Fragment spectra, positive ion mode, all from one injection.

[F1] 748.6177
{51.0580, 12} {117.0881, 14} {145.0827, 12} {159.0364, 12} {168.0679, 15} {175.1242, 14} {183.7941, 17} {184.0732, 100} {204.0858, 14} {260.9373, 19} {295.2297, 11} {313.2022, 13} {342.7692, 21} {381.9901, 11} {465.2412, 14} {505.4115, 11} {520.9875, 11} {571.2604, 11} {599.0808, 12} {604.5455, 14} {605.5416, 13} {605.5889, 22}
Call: Lipid: PC O-34:0 (C42H86NO7P, [M+H]+). Only the total of carbons and double bonds is known. RT = 9.5 min.
Peaks:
  605.5889 C40H77O3+
  604.5455 C35H75NO4P+
  184.0732 C5H15NO4P+

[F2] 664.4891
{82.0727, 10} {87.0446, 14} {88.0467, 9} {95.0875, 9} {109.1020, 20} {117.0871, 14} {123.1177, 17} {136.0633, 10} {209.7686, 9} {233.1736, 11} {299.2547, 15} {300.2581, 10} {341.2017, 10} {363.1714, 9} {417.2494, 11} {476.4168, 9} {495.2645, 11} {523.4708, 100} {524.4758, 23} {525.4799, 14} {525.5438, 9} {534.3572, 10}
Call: Level 3: PE 30:0 | C35H70NO8P | [M+H]+. Sum composition; the individual chains are not resolved. RT = 9.7 min.
Peaks:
  534.3572 C27H53NO7P+
  523.4708 C33H63O4+
  233.1736 C12H25O4+
  123.1177 C9H15+
  109.1020 C8H13+
  87.0446 C4H7O2+

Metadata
Study organism: Homo sapiens
MS platform: maXis
Study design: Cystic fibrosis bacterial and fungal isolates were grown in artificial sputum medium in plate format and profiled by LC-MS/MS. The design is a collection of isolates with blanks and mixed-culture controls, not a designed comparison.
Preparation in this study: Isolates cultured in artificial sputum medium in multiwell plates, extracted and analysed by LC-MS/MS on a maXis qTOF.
Medium: artificial sputum medium
Material: culture
Title: CF Strains ASM Media
